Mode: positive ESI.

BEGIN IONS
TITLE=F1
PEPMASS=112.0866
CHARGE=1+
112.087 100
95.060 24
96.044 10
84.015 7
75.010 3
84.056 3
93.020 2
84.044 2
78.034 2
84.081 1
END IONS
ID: Ion C5H10N3+, likely [M+H]+ of C5H9N3; structure open. tR 22 s.
Assigned peaks: m/z 84.056 C3H6N3+ (loss of C2H4) | m/z 95.060 C5H7N2+ (loss of NH3) | m/z 112.087 precursor
Chance of each structure for C5H9N3 [M+H]+: Histamine, NCCc1c[nH]cn1 0.27 | 5-imino-3,4-dihydro-2H-pyridin-6-amine, N=C1CCCN=C1N 0.16 | 2,5-dihydropyrrole-1-carboximidamide, N=C(N)N1CC=CC1 0.03 | N=C1CCN=C(N)C1 (in silico) 0.03 | none of these 0.51

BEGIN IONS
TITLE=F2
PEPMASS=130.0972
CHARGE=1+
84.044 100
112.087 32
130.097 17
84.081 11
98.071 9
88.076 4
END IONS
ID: Ion formula C5H12N3O+; adduct and structure open. May be an in-source fragment. tR 24 s.
Assigned peaks: m/z 84.044 C4H6NO+ (loss of CH6N2) | m/z 98.071 C4H8N3+ (loss of CH4O) | m/z 112.087 C5H10N3+ (loss of H2O) | m/z 130.097 precursor

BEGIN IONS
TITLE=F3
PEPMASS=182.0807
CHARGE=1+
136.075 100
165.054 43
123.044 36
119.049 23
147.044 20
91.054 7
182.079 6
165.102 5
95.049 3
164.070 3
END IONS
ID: Tyrosine, C9H11NO3, [M+H]+, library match (level 2). SMILES c1cc(O)ccc1CC(N)C(=O)O. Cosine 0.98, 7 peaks. tR 24 s.
Assigned peaks: m/z 91.054 C7H7+ (loss of C2H5NO3) | m/z 95.049 C6H7O+ (loss of C3H5NO2) | m/z 119.049 C8H7O+ (loss of CH5NO2) | m/z 123.044 C7H7O2+ (loss of C2H5NO) | m/z 136.075 C8H10NO+ (loss of CH2O2) | m/z 147.044 C9H7O2+ (loss of H2O + NH3) | m/z 165.054 C9H9O3+ (loss of NH3) | m/z 182.079 precursor

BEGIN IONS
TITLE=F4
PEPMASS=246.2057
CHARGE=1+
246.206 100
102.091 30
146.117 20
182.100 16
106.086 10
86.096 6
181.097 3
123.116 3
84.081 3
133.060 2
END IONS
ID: Ion formula C13H28NO3+; adduct and structure open. tR 26 s.
Assigned peaks: m/z 84.081 C5H10N+ | m/z 86.096 C5H12N+ | m/z 102.091 C5H12NO+ | m/z 106.086 C4H12NO2+ | m/z 123.116 C9H15+ | m/z 146.117 C7H16NO2+ | m/z 246.206 precursor
Chance of each structure for C13H27NO3 [M+H]+: CC1(C)CC(O)CC(C)(C)N1CCOCCO (in silico) 0.20 | CC1(C)CC(OCCO)CC(C)(C)N1CCO 0.07 | none of these 0.73

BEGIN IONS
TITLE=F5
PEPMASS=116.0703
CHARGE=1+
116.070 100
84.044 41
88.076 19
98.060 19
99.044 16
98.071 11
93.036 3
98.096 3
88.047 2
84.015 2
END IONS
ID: Ion formula C5H10NO2+; adduct and structure open. May be an in-source fragment. tR 27 s.
Assigned peaks: m/z 84.044 C4H6NO+ (loss of CH4O) | m/z 88.076 C4H10NO+ (loss of CO) | m/z 98.060 C5H8NO+ (loss of H2O) | m/z 99.044 C5H7O2+ (loss of NH3) | m/z 116.070 precursor

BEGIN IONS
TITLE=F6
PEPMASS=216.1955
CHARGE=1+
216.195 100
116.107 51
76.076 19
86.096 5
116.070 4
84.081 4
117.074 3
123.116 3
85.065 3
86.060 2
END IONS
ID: Ion C12H26NO2+, likely [M+H]+ of C12H25NO2; structure open. tR 27 s.
Assigned peaks: m/z 76.076 C3H10NO+ | m/z 84.081 C5H10N+ | m/z 85.065 C5H9O+ | m/z 86.060 C4H8NO+ | m/z 86.096 C5H12N+ | m/z 116.070 C5H10NO2+ | m/z 116.107 C6H14NO+ | m/z 123.116 C9H15+ (loss of C3H11NO2) | m/z 216.195 precursor
Chance of each structure for C12H25NO2 [M+H]+: 1-(2-hydroxypropyl)-2,2,6,6-tetramethylpiperidin-4-ol, CC(O)CN1C(C)(C)CC(O)CC1(C)C 0.09 | 1-(2-methoxyethyl)-2,2,6,6-tetramethylpiperidin-4-ol, COCCN1C(C)(C)CC(O)CC1(C)C 0.07 | 1-(3-hydroxypropyl)-2,2,6,6-tetramethylpiperidin-4-ol, CC1(C)CC(O)CC(C)(C)N1CCCO (in silico) 0.05 | none of these 0.79

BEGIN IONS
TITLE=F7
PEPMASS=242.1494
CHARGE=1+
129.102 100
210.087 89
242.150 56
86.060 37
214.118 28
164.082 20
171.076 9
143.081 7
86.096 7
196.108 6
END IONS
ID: Ion formula C11H20N3O3+; adduct and structure open. tR 27 s.
Assigned peaks: m/z 86.060 C4H8NO+ | m/z 86.096 C5H12N+ | m/z 129.102 C6H13N2O+ | m/z 143.081 C6H11N2O2+ (loss of C5H9NO) | m/z 164.082 C8H10N3O+ (loss of C3H10O2) | m/z 171.076 C7H11N2O3+ (loss of C4H9N) | m/z 196.108 C9H14N3O2+ (loss of C2H6O) | m/z 214.118 C9H16N3O3+ (loss of C2H4) | m/z 242.150 precursor

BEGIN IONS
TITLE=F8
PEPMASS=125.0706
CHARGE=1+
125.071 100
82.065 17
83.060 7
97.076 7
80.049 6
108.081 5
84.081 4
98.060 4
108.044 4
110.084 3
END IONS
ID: Ion C6H9N2O+, likely [M+H]+ of C6H8N2O; structure open. tR 28 s.
Assigned peaks: m/z 80.049 C5H6N+ (loss of CH3NO) | m/z 82.065 C5H8N+ (loss of HNCO) | m/z 83.060 C4H7N2+ (loss of C2H2O) | m/z 97.076 C5H9N2+ (loss of CO) | m/z 98.060 C5H8NO+ (loss of HCN) | m/z 108.044 C6H6NO+ (loss of NH3) | m/z 125.071 precursor
Chance of each structure for C6H8N2O [M+H]+: 4,6-dimethyl-1H-pyrimidin-2-one, Cc1cc(C)[nH]c(=O)n1 0.07 | 6-methyl-2-methylidene-1H-pyrimidin-4-one, C=C1NC(=O)C=C(C)N1 0.06 | none of these 0.87

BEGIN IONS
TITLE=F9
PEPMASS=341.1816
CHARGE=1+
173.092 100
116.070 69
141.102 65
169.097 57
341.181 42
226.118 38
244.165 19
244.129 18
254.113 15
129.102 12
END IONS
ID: Ion C15H25N4O5+, likely [M+H]+ of C15H24N4O5; structure open. Class: Polypeptides. tR 28 s.
Assigned peaks: m/z 116.070 C5H10NO2+ | m/z 129.102 C6H13N2O+ | m/z 141.102 C7H13N2O+ | m/z 169.097 C8H13N2O2+ | m/z 173.092 C7H13N2O3+ | m/z 226.118 C10H16N3O3+ | m/z 244.129 C10H18N3O4+ (loss of C5H7NO) | m/z 244.165 C11H22N3O3+ (loss of C4H3NO2) | m/z 254.113 C11H16N3O4+ (loss of C4H9NO) | m/z 341.181 precursor
Chance of each structure for C15H24N4O5 [M+H]+: CC(NC(=O)C1CCCN1)C(=O)NCC(=O)N1CCCC1C(=O)O (in silico) 0.21 | none of these 0.79

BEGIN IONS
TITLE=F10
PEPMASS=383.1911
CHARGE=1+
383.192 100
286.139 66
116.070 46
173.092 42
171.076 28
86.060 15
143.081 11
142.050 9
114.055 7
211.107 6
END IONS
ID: Ion C17H27N4O6+, likely [M+H]+ of C17H26N4O6; structure open. Class: Carboxylic acids and derivatives. tR 29 s.
Assigned peaks: m/z 86.060 C4H8NO+ | m/z 114.055 C5H8NO2+ | m/z 116.070 C5H10NO2+ | m/z 142.050 C6H8NO3+ | m/z 143.081 C6H11N2O2+ | m/z 171.076 C7H11N2O3+ | m/z 173.092 C7H13N2O3+ | m/z 211.107 C10H15N2O3+ | m/z 286.139 C12H20N3O5+ (loss of C5H7NO) | m/z 383.192 precursor
Chance of each structure for C17H26N4O6 [M+H]+: O=C(O)C1CCCN1C(=O)CNC(=O)C1CC(O)CN1C(=O)C1CCCN1 (in silico) 0.22 | none of these 0.78

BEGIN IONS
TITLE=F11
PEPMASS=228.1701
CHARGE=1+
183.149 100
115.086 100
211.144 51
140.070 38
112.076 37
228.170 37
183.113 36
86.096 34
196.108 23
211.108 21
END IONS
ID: Ion C11H22N3O2+, likely [M+H]+ of C11H21N3O2; structure open. tR 29 s.
Assigned peaks: m/z 86.096 C5H12N+ | m/z 112.076 C6H10NO+ | m/z 115.086 C5H11N2O+ | m/z 140.070 C7H10NO2+ (loss of C4H12N2) | m/z 183.113 C9H15N2O2+ (loss of C2H7N) | m/z 183.149 C10H19N2O+ (loss of CH3NO) | m/z 211.144 C11H19N2O2+ (loss of NH3) | m/z 228.170 precursor

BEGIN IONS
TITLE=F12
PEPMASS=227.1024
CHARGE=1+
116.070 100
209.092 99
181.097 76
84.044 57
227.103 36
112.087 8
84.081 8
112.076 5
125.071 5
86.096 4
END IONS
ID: Tentative: PyroGlu-Pro (C10H14N2O4, [M+H]+), O=C1CCC(C(=O)N2CCCC2C(=O)O)N1, or a close isomer. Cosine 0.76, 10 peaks. tR 33 s.
Assigned peaks: m/z 84.044 C4H6NO+ | m/z 86.096 C5H12N+ | m/z 116.070 C5H10NO2+ | m/z 181.097 C9H13N2O2+ (loss of CH2O2) | m/z 209.092 C10H13N2O3+ (loss of H2O) | m/z 227.103 precursor

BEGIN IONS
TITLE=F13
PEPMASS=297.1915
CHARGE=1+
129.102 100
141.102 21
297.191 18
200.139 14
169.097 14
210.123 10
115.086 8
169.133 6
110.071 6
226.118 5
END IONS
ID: Ion formula probably C14H25N4O3+. Class: Carboxylic acids and derivatives. tR 33 s.
Assigned peaks: m/z 110.071 C5H8N3+ | m/z 115.086 C5H11N2O+ | m/z 129.102 C6H13N2O+ | m/z 141.102 C7H13N2O+ | m/z 169.097 C8H13N2O2+ | m/z 169.133 C9H17N2O+ | m/z 200.139 C9H18N3O2+ (loss of C5H7NO) | m/z 210.123 C10H16N3O2+ (loss of C4H9NO) | m/z 226.118 C10H16N3O3+ (loss of C4H9N) | m/z 297.191 precursor
Chance of each structure for C14H24N4O3 [M+H]+: CC1NC(=O)C(CCCCN)NC(=O)C2CCCN2C1=O 0.09 | CC1NC(=O)C2CCCN2C(=O)C(CCCN)N(C)C1=O (in silico) 0.05 | CC1NC(=O)C2CCCN2C(=O)C(CCCCN)NC1=O (in silico) 0.04 | none of these 0.82

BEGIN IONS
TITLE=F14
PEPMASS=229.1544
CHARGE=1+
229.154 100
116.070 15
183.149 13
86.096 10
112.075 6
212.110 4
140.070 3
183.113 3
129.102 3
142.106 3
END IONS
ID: Ion formula C11H21N2O3+; adduct and structure open. May be an in-source fragment. tR 34 s.
Assigned peaks: m/z 86.096 C5H12N+ | m/z 112.075 C6H10NO+ | m/z 116.070 C5H10NO2+ | m/z 129.102 C6H13N2O+ | m/z 140.070 C7H10NO2+ (loss of C4H11NO) | m/z 183.113 C9H15N2O2+ (loss of C2H6O) | m/z 183.149 C10H19N2O+ (loss of CH2O2) | m/z 229.154 precursor

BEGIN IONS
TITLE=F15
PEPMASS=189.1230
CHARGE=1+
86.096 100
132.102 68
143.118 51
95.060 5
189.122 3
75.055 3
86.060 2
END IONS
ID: Ion formula C8H17N2O3+; adduct and structure open. Class: Carboxylic acids and derivatives. tR 35 s.
Assigned peaks: m/z 86.096 C5H12N+ | m/z 95.060 C5H7N2+ (loss of C3H10O3) | m/z 132.102 C6H14NO2+ (loss of C2H3NO) | m/z 143.118 C7H15N2O+ (loss of CH2O2) | m/z 189.122 precursor

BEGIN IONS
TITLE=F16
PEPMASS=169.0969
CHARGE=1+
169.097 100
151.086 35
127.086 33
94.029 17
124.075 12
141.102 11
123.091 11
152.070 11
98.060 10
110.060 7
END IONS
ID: Ion formula C8H13N2O2+; adduct and structure open. tR 35 s.
Assigned peaks: m/z 94.029 C5H4NO+ (loss of C3H9NO) | m/z 98.060 C5H8NO+ (loss of C3H5NO) | m/z 110.060 C6H8NO+ (loss of C2H5NO) | m/z 123.091 C7H11N2+ (loss of CH2O2) | m/z 124.075 C7H10NO+ (loss of CH3NO) | m/z 127.086 C6H11N2O+ (loss of C2H2O) | m/z 141.102 C7H13N2O+ (loss of CO) | m/z 151.086 C8H11N2O+ (loss of H2O) | m/z 152.070 C8H10NO2+ (loss of NH3) | m/z 169.097 precursor

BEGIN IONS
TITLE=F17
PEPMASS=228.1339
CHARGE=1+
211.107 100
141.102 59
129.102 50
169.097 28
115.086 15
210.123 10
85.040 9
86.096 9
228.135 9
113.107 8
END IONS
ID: Ion formula C10H18N3O3+; adduct and structure open. tR 36 s.
Assigned peaks: m/z 85.040 C3H5N2O+ | m/z 86.096 C5H12N+ | m/z 113.107 C6H13N2+ | m/z 115.086 C5H11N2O+ | m/z 129.102 C6H13N2O+ (loss of C4H5NO2) | m/z 141.102 C7H13N2O+ (loss of C3H5NO2) | m/z 169.097 C8H13N2O2+ (loss of C2H5NO) | m/z 210.123 C10H16N3O2+ (loss of H2O) | m/z 211.107 C10H15N2O3+ (loss of NH3) | m/z 228.135 precursor
Chance of each structure for C10H17N3O3 [M+H]+: CC(C)CC1NC(=O)C(CC(N)=O)NC1=O 0.11 | Cordycedipeptide A, CCC(C)C1NC(=O)C(CC(N)=O)NC1=O 0.04 | none of these 0.85

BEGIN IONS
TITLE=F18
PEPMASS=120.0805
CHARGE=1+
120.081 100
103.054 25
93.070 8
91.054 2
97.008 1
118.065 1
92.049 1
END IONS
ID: Ion formula C8H10N+; adduct and structure open. May be an in-source fragment. tR 37 s.
Assigned peaks: m/z 91.054 C7H7+ (loss of CH3N) | m/z 93.070 C7H9+ (loss of HCN) | m/z 103.054 C8H7+ (loss of NH3) | m/z 120.081 precursor

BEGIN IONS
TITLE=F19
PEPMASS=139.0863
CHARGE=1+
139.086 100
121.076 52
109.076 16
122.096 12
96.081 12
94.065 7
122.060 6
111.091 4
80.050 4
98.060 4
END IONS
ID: Ion C7H11N2O+, likely [M+H]+ of C7H10N2O; structure open. tR 38 s.
Assigned peaks: m/z 80.050 C5H6N+ (loss of C2H5NO) | m/z 94.065 C6H8N+ (loss of CH3NO) | m/z 96.081 C6H10N+ (loss of HNCO) | m/z 98.060 C5H8NO+ (loss of C2H3N) | m/z 109.076 C6H9N2+ (loss of CH2O) | m/z 111.091 C6H11N2+ (loss of CO) | m/z 121.076 C7H9N2+ (loss of H2O) | m/z 122.060 C7H8NO+ (loss of NH3) | m/z 139.086 precursor

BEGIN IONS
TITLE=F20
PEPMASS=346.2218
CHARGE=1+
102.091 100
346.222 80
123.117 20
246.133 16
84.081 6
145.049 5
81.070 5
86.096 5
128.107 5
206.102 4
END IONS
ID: Ion C17H32NO6+, likely [M+H]+ of C17H31NO6; structure open. tR 42 s.
Assigned peaks: m/z 81.070 C6H9+ | m/z 84.081 C5H10N+ | m/z 86.096 C5H12N+ | m/z 102.091 C5H12NO+ | m/z 123.117 C9H15+ | m/z 128.107 C7H14NO+ | m/z 145.049 C6H9O4+ | m/z 246.133 C11H20NO5+ | m/z 346.222 precursor
Chance of each structure for C17H31NO6 [M+H]+: CC1(C)CC(OC(=O)CCC(=O)OCCO)CC(C)(C)N1CCO (in silico) 0.16 | CC1(C)CC(OCCOC(=O)CCC(=O)O)CC(C)(C)N1CCO (in silico) 0.05 | none of these 0.79

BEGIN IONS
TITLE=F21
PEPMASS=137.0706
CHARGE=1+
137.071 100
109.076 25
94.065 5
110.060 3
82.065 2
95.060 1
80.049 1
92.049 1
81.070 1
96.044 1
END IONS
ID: Ion formula C7H9N2O+; adduct and structure open. tR 42 s.
Assigned peaks: m/z 80.049 C5H6N+ (loss of C2H3NO) | m/z 82.065 C5H8N+ (loss of C2HNO) | m/z 92.049 C6H6N+ (loss of CH3NO) | m/z 94.065 C6H8N+ (loss of HNCO) | m/z 95.060 C5H7N2+ (loss of C2H2O) | m/z 109.076 C6H9N2+ (loss of CO) | m/z 110.060 C6H8NO+ (loss of HCN) | m/z 137.071 precursor

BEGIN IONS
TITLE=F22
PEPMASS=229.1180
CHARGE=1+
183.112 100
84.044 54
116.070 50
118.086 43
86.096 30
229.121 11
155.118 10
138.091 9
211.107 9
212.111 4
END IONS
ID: C10H16N2O4, [M+H]+: Pyroglutamylvaline or an isomer (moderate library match). CC(C)C(NC(=O)C1CCC(=O)N1)C(=O)O. Compound class: Organic acids and derivatives > Carboxylic acids and derivatives. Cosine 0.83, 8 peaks. tR 45 s.
Assigned peaks: m/z 84.044 C4H6NO+ | m/z 86.096 C5H12N+ | m/z 116.070 C5H10NO2+ | m/z 118.086 C5H12NO2+ | m/z 138.091 C8H12NO+ (loss of C2H5NO3) | m/z 155.118 C8H15N2O+ (loss of C2H2O3) | m/z 183.112 C9H15N2O2+ (loss of CH2O2) | m/z 211.107 C10H15N2O3+ (loss of H2O)

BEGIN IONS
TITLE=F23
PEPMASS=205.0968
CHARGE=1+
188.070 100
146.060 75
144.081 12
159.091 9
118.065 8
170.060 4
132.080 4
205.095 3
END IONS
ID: C11H12N2O2, seen as [M+H]+. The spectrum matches Tryptophan, NC(Cc1c[nH]c2ccccc12)C(=O)O (MSI level 2). Alternative with the same formula: O=C(O)CNCc1c[nH]c2ccccc12. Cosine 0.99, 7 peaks. tR 46 s.
Assigned peaks: m/z 118.065 C8H8N+ (loss of C3H5NO2) | m/z 132.080 C9H10N+ (loss of C2H3NO2) | m/z 144.081 C10H10N+ (loss of CH3NO2) | m/z 146.060 C9H8NO+ (loss of C2H5NO) | m/z 159.091 C10H11N2+ (loss of CH2O2) | m/z 170.060 C11H8NO+ (loss of H2O + NH3) | m/z 188.070 C11H10NO2+ (loss of NH3) | m/z 205.095 precursor

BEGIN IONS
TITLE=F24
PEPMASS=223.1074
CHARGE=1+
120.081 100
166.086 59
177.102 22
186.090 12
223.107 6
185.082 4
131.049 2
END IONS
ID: Putatively Glycyl-L-phenylalanine (C11H14N2O3, [M+H]+): N(C(=O)CN)C(Cc1ccccc1)C(=O)O. Belongs to Organic acids and derivatives / Carboxylic acids and derivatives. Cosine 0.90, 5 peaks. tR 51 s.
Assigned peaks: m/z 120.081 C8H10N+ phenylalanine immonium | m/z 131.049 C9H7O+ (loss of C2H8N2O2) | m/z 166.086 C9H12NO2+ (piece *NC(Cc1ccccc1)C(=O)O) | m/z 177.102 C10H13N2O+ (loss of CH2O2) | m/z 223.107 precursor

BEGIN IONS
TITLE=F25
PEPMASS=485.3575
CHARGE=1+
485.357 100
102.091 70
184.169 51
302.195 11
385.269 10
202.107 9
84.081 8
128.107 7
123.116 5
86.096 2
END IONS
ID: Ion C26H49N2O6+, likely [M+H]+ of C26H48N2O6; structure open. Class: Piperidines. tR 53 s.
Assigned peaks: m/z 84.081 C5H10N+ | m/z 102.091 C5H12NO+ | m/z 123.116 C9H15+ | m/z 128.107 C7H14NO+ | m/z 184.169 C11H22NO+ | m/z 202.107 C9H16NO4+ | m/z 302.195 C15H28NO5+ | m/z 385.269 C20H37N2O5+ | m/z 485.357 precursor
Chance of each structure for C26H48N2O6 [M+H]+: CC1(C)CC(OC(=O)CCC(=O)OC2CC(C)(C)N(CCO)C(C)(C)C2)CC(C)(C)N1CCO 0.49 | CCON1C(C)(C)CC(OC(=O)CCC(=O)OC2CC(C)(C)N(OCC)C(C)(C)C2)CC1(C)C 0.05 | none of these 0.46

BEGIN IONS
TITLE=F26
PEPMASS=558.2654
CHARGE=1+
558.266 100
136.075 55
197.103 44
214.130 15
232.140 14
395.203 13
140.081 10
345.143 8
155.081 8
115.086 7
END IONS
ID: Ion C26H36N7O7+, likely [M+H]+ of C26H35N7O7; structure open. Class: Polypeptides. tR 60 s.
Assigned peaks: m/z 115.086 C5H11N2O+ | m/z 136.075 C8H10NO+ | m/z 140.081 C6H10N3O+ | m/z 155.081 C7H11N2O2+ | m/z 197.103 C8H13N4O2+ | m/z 214.130 C8H16N5O2+ | m/z 232.140 C8H18N5O3+ | m/z 345.143 C18H21N2O5+ | m/z 395.203 C17H27N6O5+ | m/z 558.266 precursor
Chance of each structure for C26H35N7O7 [M+H]+: N=C(N)NCCCC(NC(=O)CN)C(=O)NC(Cc1ccc(O)cc1)C(=O)NC(Cc1ccc(O)cc1)C(=O)O (in silico) 0.13 | none of these 0.87

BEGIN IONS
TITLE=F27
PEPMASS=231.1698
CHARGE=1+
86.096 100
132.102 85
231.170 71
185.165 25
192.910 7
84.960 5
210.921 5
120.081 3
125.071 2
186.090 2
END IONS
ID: Ion C11H23N2O3+, likely [M+H]+ of C11H22N2O3; structure open. Class: Carboxylic acids and derivatives. tR 63 s.
Assigned peaks: m/z 86.096 C5H12N+ | m/z 132.102 C6H14NO2+ (loss of C5H9NO) | m/z 185.165 C10H21N2O+ (loss of CH2O2) | m/z 231.170 precursor
Chance of each structure for C11H22N2O3 [M+H]+: Valylleucine, CC(C)CC(NC(=O)C(N)C(C)C)C(=O)O 0.06 | ValylIsoleucine, CCC(C)C(NC(=O)C(N)C(C)C)C(=O)O 0.06 | none of these 0.88

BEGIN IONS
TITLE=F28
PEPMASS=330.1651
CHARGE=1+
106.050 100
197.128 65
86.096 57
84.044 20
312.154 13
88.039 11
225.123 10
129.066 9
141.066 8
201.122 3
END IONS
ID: Ion formula C14H24N3O6+; adduct and structure open. Class: Carboxylic acids and derivatives. tR 69 s.
Assigned peaks: m/z 84.044 C4H6NO+ | m/z 86.096 C5H12N+ | m/z 88.039 C3H6NO2+ | m/z 106.050 C3H8NO3+ | m/z 129.066 C5H9N2O2+ | m/z 141.066 C6H9N2O2+ | m/z 197.128 C10H17N2O2+ | m/z 225.123 C11H17N2O3+ | m/z 312.154 C14H22N3O5+ (loss of H2O)
Chance of each structure: Glu-Leu-Ser, CC(C)CC(NC(=O)C(N)CCC(=O)O)C(=O)NC(CO)C(=O)O as [M+H-H2O]+ 0.12 | CC(C)CC(NC(=O)C1CCC(=O)N1)C(=O)NC(CO)C(=O)O as [M+H]+ (in silico) 0.07 | Glu-Ile-Ser, CCC(C)C(NC(=O)C(N)CCC(=O)O)C(=O)NC(CO)C(=O)O as [M+H-H2O]+ 0.04 | none of these 0.77

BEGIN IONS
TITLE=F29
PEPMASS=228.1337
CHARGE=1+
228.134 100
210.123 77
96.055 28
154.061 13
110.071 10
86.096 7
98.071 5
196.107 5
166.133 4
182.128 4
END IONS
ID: Ion C10H18N3O3+, likely [M+H]+ of C10H17N3O3; structure open. tR 73 s.
Assigned peaks: m/z 86.096 C5H12N+ | m/z 96.055 C4H6N3+ | m/z 98.071 C4H8N3+ | m/z 110.071 C5H8N3+ | m/z 154.061 C6H8N3O2+ (loss of C4H10O) | m/z 166.133 C9H16N3+ (loss of CH2O3) | m/z 182.128 C9H16N3O+ (loss of CH2O2) | m/z 196.107 C9H14N3O2+ (loss of CH4O) | m/z 210.123 C10H16N3O2+ (loss of H2O) | m/z 228.134 precursor

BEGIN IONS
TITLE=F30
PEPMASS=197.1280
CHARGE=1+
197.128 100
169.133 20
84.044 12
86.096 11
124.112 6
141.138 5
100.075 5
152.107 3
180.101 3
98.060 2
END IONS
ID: Ion formula C10H17N2O2+; adduct and structure open. tR 79 s.
Assigned peaks: m/z 84.044 C4H6NO+ | m/z 86.096 C5H12N+ | m/z 98.060 C5H8NO+ (loss of C5H9NO) | m/z 100.075 C5H10NO+ (loss of C5H7NO) | m/z 124.112 C8H14N+ (loss of C2H3NO2) | m/z 141.138 C8H17N2+ (loss of C2O2) | m/z 152.107 C9H14NO+ (loss of CH3NO) | m/z 169.133 C9H17N2O+ (loss of CO) | m/z 180.101 C10H14NO2+ (loss of NH3) | m/z 197.128 precursor

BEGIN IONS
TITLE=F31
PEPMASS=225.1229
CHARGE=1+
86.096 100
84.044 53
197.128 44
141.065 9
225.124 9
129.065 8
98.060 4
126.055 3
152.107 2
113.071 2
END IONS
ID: Ion formula C11H17N2O3+; adduct and structure open. Class: Carboxylic acids and derivatives. tR 81 s.
Assigned peaks: m/z 84.044 C4H6NO+ | m/z 86.096 C5H12N+ | m/z 129.065 C5H9N2O2+ (loss of C6H8O) | m/z 141.065 C6H9N2O2+ (loss of C5H8O) | m/z 197.128 C10H17N2O2+ (loss of CO) | m/z 225.124 precursor

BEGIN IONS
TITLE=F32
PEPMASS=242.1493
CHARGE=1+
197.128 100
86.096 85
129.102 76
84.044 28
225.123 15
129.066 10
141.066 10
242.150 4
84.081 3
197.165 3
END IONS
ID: Ion formula C11H20N3O3+; adduct and structure open. Class: Carboxylic acids and derivatives. tR 85 s.
Assigned peaks: m/z 84.044 C4H6NO+ | m/z 86.096 C5H12N+ | m/z 129.066 C5H9N2O2+ | m/z 129.102 C6H13N2O+ | m/z 141.066 C6H9N2O2+ | m/z 197.128 C10H17N2O2+ (loss of CH3NO) | m/z 225.123 C11H17N2O3+ (loss of NH3) | m/z 242.150 precursor
Chance of each structure for C11H19N3O3 [M+H]+: CC(C)CC1NC(=O)C(CCC(N)=O)NC1=O 0.30 | CC(C)CC(NC(=O)C1CCC(=O)N1)C(N)=O 0.06 | CC(C)CC(N)C(=O)NC(=O)C1CCC(=O)N1 (in silico) 0.03 | none of these 0.61

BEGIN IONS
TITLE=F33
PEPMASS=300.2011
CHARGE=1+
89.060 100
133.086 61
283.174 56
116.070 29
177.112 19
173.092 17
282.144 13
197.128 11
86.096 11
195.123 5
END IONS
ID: Ion formula C12H30NO7+; adduct and structure open. tR 87 s.
Assigned peaks: m/z 89.060 C4H9O2+ | m/z 133.086 C6H13O3+ | m/z 283.174 C12H27O7+ (loss of NH3)

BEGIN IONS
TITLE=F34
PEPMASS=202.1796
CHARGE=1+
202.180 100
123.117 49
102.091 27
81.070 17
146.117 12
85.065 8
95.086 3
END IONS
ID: Level 3: C11H23NO2 | [M+H]+ | 4-Hydroxy-1-(2-hydroxyethyl)-2,2,6,6-tetramethylpiperidine or isomer | C(CO)N1C(C)(C)CC(O)CC1(C)C. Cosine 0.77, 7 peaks. tR 90 s.
Assigned peaks: m/z 81.070 C6H9+ | m/z 85.065 C5H9O+ | m/z 102.091 C5H12NO+ | m/z 123.117 C9H15+ (loss of C2H9NO2) | m/z 146.117 C7H16NO2+ (loss of C4H8) | m/z 202.180 precursor

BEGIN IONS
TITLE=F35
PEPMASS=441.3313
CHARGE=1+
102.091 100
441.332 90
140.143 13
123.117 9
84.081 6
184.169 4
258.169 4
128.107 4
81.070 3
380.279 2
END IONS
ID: Ion formula C24H45N2O5+; adduct and structure open. Class: Piperidines. tR 92 s.
Assigned peaks: m/z 84.081 C5H10N+ | m/z 102.091 C5H12NO+ | m/z 123.117 C9H15+ | m/z 140.143 C9H18N+ | m/z 184.169 C11H22NO+ | m/z 258.169 C13H24NO4+ | m/z 441.332 precursor

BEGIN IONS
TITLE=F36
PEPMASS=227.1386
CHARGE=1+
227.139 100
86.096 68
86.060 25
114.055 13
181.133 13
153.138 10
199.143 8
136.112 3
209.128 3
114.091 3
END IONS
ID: Ion C11H19N2O3+, likely [M+H]+ of C11H18N2O3; structure open. Class: Carboxylic acids and derivatives. tR 95 s.
Assigned peaks: m/z 86.060 C4H8NO+ | m/z 86.096 C5H12N+ | m/z 114.055 C5H8NO2+ | m/z 136.112 C9H14N+ (loss of C2H5NO3) | m/z 153.138 C9H17N2+ (loss of C2H2O3) | m/z 181.133 C10H17N2O+ (loss of CH2O2) | m/z 199.143 C10H19N2O2+ (loss of CO) | m/z 209.128 C11H17N2O2+ (loss of H2O) | m/z 227.139 precursor
Chance of each structure for C11H18N2O3 [M+H]+: CC(C)CC1NC(=O)C2C(O)CCN2C1=O 0.27 | cyclo(L-Leu-L-4-Hyp), CC(C)CC1NC(=O)C2CC(O)CN2C1=O 0.12 | cyclo(2-Hydroxy-Pro-Leu), CC(C)CC1NC(=O)C2(O)CCCN2C1=O 0.09 | CCC(C)C1NC(=O)C2C(O)CCN2C1=O 0.06 | CC(C)CC1N=C(O)C2CCC(O)N2C1=O 0.06 | none of these 0.40

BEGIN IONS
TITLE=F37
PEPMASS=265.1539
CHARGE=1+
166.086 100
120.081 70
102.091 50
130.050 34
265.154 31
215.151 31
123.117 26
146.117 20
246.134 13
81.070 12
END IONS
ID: Ion formula C14H21N2O3+; adduct and structure open. Class: Carboxylic acids and derivatives. tR 97 s.
Assigned peaks: m/z 81.070 C6H9+ | m/z 102.091 C5H12NO+ | m/z 120.081 C8H10N+ | m/z 123.117 C9H15+ | m/z 130.050 C5H8NO3+ | m/z 146.117 C7H16NO2+ | m/z 166.086 C9H12NO2+ (loss of C5H9NO) | m/z 265.154 precursor

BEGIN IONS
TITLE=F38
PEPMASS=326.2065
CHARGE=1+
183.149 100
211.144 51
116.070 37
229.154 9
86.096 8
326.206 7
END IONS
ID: Ion C16H28N3O4+, likely [M+H]+ of C16H27N3O4; structure open. tR 99 s.
Assigned peaks: m/z 86.096 C5H12N+ | m/z 116.070 C5H10NO2+ | m/z 183.149 C10H19N2O+ | m/z 211.144 C11H19N2O2+ | m/z 229.154 C11H21N2O3+ (loss of C5H7NO) | m/z 326.206 precursor
Chance of each structure for C16H27N3O4 [M+H]+: Pro-Ile-Pro, CCC(C)C(NC(=O)C1CCCN1)C(=O)N1CCCC1C(=O)O 0.47 | Pro-Leu-Pro, CC(C)CC(NC(=O)C1CCCN1)C(=O)N1CCCC1C(=O)O 0.14 | none of these 0.39

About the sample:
Sample origin: Homo sapiens
Acquired on: Q Exactive
Preparation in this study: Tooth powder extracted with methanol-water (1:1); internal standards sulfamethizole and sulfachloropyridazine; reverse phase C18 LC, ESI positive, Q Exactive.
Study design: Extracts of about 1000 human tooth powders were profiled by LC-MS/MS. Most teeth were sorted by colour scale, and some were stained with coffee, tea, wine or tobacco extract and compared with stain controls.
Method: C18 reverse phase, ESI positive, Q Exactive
Material: tooth powder
Clinical group: no disease reported
Extract: methanol-water (1:1)
Study: phase2 1000 teeth
